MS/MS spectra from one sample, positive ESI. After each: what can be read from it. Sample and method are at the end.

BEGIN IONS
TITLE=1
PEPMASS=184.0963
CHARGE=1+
96.045 17 C5H6NO+ (loss of C4H8O2)
96.081 36 C6H10N+ (loss of C3H4O3)
97.053 11
106.065 12 C7H8N+ (loss of C2H6O3)
110.059 58 C6H8NO+ (loss of C3H6O2)
110.096 9 C7H12N+ (loss of C2H2O3)
123.067 10
124.076 100 C7H10NO+ (loss of C2H4O2)
125.078 8
138.091 44 C8H12NO+ (loss of CH2O2)
END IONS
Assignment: Ion C9H14NO3+, likely [M+H]+ of C9H13NO3; structure open. It comes off at 2.7 min.

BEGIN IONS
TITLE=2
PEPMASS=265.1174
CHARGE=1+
123.083 2
163.088 13 C9H11N2O+ (loss of C4H6O3)
164.069 3
177.102 23 C10H13N2O+ (loss of C3H4O3)
178.087 4 C10H12NO2+ (loss of C3H5NO2)
205.096 100 C11H13N2O2+ (loss of C2H4O2)
206.083 20 C11H12NO3+ (loss of C2H5NO)
207.083 3
247.107 12 C13H15N2O3+ (loss of H2O)
END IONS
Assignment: C13H17N2O4+ fits the precursor and fragments; [M+H]+ of C13H16N2O4. Structure not assigned. It comes off at 2.9 min.

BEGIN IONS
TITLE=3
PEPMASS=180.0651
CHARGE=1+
106.064 44 C7H8N+ (loss of C2H2O3)
107.069 6
116.052 5
120.038 3
124.075 5 C7H10NO+ (loss of C2O2)
134.061 100 C8H8NO+ (loss of CH2O2)
135.062 6
136.074 16 C8H10NO+ (loss of CO2)
162.056 13 C9H8NO2+ (loss of H2O)
172.085 8
END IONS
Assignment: Ion C9H10NO3+, likely [M+H]+ of C9H9NO3; structure open. It comes off at 3.4 min.
Chance of each structure for C9H9NO3 [M+H]+: O=C(O)CCC(=O)c1cccnc1: 0.27 | C=NC1=CC2OC2(C=CC(=O)O)C1: 0.12 | 1-hydroxy-7,9a-dihydro-1H-quinolizine-2,6-dione, O=C1C=CN2C(=O)CC=CC2C1O: 0.05 | none of these: 0.56

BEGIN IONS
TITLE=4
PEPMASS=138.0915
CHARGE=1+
95.071 21
97.052 5
108.074 6
121.090 5
122.061 42 C7H8NO+ (loss of CH4)
123.035 5
123.069 100
124.073 12
136.079 7
138.092 35 C8H12NO+ precursor
END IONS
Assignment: Ion C8H12NO+, likely [M+H]+ of C8H11NO; structure open. It comes off at 3.5 min.
Chance of each structure for C8H11NO [M+H]+: 4-Dimethylaminophenol, CN(C)c1ccc(O)cc1: 0.32 | 2-Methoxy-5-methylaniline, COc1ccc(C)cc1N: 0.06 | 2-Ethyl-3-hydroxy-6-methylpyridine, CCc1nc(C)ccc1O: 0.04 | none of these: 0.58

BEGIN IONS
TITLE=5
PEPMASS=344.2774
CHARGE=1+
95.086 27 C7H11+
105.074 7
106.051 100 C3H8NO3+
109.101 18 C8H13+
123.117 9 C9H15+
125.101 7
128.065 7
160.074 9
252.268 9 C17H34N+ (loss of C2H4O4)
326.260 18
END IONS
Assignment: Ion formula C19H38NO4+; adduct and structure open. It comes off at 6.5 min.

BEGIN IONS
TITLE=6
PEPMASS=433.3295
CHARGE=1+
145.102 43 C11H13+
147.118 37 C11H15+
149.132 25 C11H17+
161.134 37 C12H17+
199.149 33 C15H19+
201.163 50 C15H21+
215.178 38 C16H23+
309.255 100
337.251 44 C24H33O+ (loss of C3H12O3)
355.263 83 C24H35O2+ (loss of C3H10O2)
END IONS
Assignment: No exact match. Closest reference: 12-Ketolithocholic acid, CC(CCC(=O)O)C1CCC2C3CCC4CC(O)CCC4(C)C3CC(=O)C12C ([M+H]+ 391.2843), shifted by +42.0470 (+C3H6). That gives C27H44O4 ([M+H]+). Treat the relationship as a lead only. It comes off at 6.7 min.

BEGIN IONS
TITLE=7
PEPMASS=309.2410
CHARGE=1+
95.050 52 C6H7O+
105.071 38 C8H9+
107.086 43 C8H11+
109.102 34 C8H13+
119.085 35 C9H11+ (loss of C10H22O3)
133.100 44 C10H13+ (loss of C9H20O3)
151.111 100 C10H15O+ (loss of C9H18O2)
165.127 66 C11H17O+ (loss of C8H16O2)
179.144 55 C12H19O+ (loss of C7H14O2)
277.216 53 C18H29O2+ (loss of CH4O)
END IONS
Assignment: Ion formula C19H33O3+; adduct and structure open. It comes off at 7.0 min.

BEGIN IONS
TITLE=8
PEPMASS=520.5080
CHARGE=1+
224.234 5 C15H30N+
236.235 36 C16H30N+
237.234 5
252.269 9 C17H34N+
254.241 4
264.194 4
264.268 100 C18H34N+
265.269 22
282.279 12 C18H36NO+
299.060 6
END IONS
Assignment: Cer 34:1;O2, C34H67NO3, [M+H-H2O]+; ceramide by its class-specific fragments. Sum composition; the individual chains are not resolved. It comes off at 9.4 min.

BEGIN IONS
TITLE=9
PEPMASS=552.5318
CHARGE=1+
238.252 12 C16H32N+
250.252 100 C17H32N+
251.255 18
252.260 6
264.267 42 C18H34N+
265.271 10
268.258 13
269.260 5
278.284 5 C19H36N+
282.269 3
END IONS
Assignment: Ion C35H70NO3+, likely [M+H]+ of C35H69NO3; structure open. It comes off at 9.6 min.

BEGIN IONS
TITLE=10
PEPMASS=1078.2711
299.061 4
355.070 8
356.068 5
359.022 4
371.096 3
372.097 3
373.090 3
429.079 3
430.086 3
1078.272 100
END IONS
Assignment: Not annotated. It comes off at 11.0 min.

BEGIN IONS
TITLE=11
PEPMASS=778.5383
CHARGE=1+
146.982 100 C4H4O4P+
184.074 46
573.485 27
595.468 54
596.476 24
644.594 72
645.597 26
719.472 32
720.470 15
778.536 30 C44H77NO8P+ precursor
END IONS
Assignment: Lipid PC 36:6 (C44H76NO8P, [M+H]+); chains and positions are not fixed. It comes off at 11.5 min.

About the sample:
Source given for the study: animalia
Mass spectrometer: maXis
Preparation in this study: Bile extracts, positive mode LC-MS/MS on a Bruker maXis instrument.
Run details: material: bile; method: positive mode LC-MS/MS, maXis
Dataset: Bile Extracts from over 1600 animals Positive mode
